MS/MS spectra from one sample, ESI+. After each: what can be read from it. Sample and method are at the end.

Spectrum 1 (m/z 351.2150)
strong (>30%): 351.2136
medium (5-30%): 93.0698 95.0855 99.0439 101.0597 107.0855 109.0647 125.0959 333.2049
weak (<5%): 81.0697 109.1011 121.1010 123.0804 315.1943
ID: No annotation. Elutes at 4.8 min.

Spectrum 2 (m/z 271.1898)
strong (>30%): 69.0699 [C5H9+] 83.0854 [C6H11+] 101.0596 [C5H9O2+] 111.0439 [C6H7O2+] 129.0544 [C6H9O3+] 147.0649 [C6H11O4+] 253.1791 [C15H25O3+] 271.1889 [C15H27O4+ (precursor)]
medium (5-30%): 55.0545 [C4H7+] 57.0701 [C4H9+] 59.0493 [C3H7O+] 81.0698 [C6H9+] 95.0854 [C7H11+] 235.1689 [C15H23O2+]
ID: Ion formula C15H27O4+; adduct and structure open. Elutes at 4.8 min.
Structure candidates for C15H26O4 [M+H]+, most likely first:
- 23% 6-[(Z)-non-3-enoxy]-6-oxohexanoic acid, CCCCCC=CCCOC(=O)CCCCC(=O)O
- 7% 1,8-dioxacycloheptadecane-2,7-dione, O=C1CCCCC(=O)OCCCCCCCCCO1
- 70% none of these

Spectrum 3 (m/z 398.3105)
strong (>30%): 57.0701 [C4H9+] 59.0494 [C3H7O+] 89.0596 [C4H9O2+] 101.0961 [C6H13O+] 103.0752 [C5H11O2+] 159.1377 [C9H19O2+]
medium (5-30%): 55.0545 [C4H7+] 83.0854 [C6H11+] 87.0803 [C5H11O+] 99.0440 [C5H7O2+] 109.1011 [C8H13+] 125.0960 [C8H13O+] 145.1221 [C8H17O2+] 381.2848 [C19H41O7+]
ID: Likely formula C19H40O7 ([M+NH4]+, ion C19H44NO7+). Elutes at 4.9 min.
Structure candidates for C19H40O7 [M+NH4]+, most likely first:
- 29% CCCCOCCOCCOCCOCCOCCOCCOCCC
- 7% CCCCOCCOCCOCCOCCOCCOCCOC(C)C
- 64% none of these

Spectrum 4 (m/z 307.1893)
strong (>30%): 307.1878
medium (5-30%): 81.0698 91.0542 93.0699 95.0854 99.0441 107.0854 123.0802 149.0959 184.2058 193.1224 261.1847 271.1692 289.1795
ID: Unknown. Elutes at 5.0 min.

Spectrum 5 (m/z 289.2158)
strong (>30%): 97.0647 [C6H9O+] 109.0647 [C7H9O+] 289.2150 [C19H29O2+ (precursor)]
medium (5-30%): 69.0699 [C5H9+] 81.0698 [C6H9+] 93.0698 [C7H9+] 95.0854 [C7H11+] 97.1011 [C7H13+] 99.0803 [C6H11O+] 107.0854 [C8H11+] 109.1012 [C8H13+] 133.1008 [C10H13+] 253.1967 271.2046 [C19H27O+]
ID: Likely formula C19H28O2 ([M+H]+, ion C19H29O2+). Elutes at 5.1 min.
Structure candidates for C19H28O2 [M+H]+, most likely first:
- 28% Testosterone, CC12CCC(=O)C=C1CCC1C2CCC2(C)C(O)CCC12
- 7% Benorterone, CC12CCC(=O)C=C1CC1C2CCC2(C)C1CCC2(C)O
- 4% CC12CC(=O)C=C1CCC1C2CCC2(C)C1CCC2(C)O
- 4% CC12CCCC1C1C(O)CC3=CC(=O)CCC3(C)C1CC2
- 57% none of these

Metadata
Acquired on: Q Exactive
Sample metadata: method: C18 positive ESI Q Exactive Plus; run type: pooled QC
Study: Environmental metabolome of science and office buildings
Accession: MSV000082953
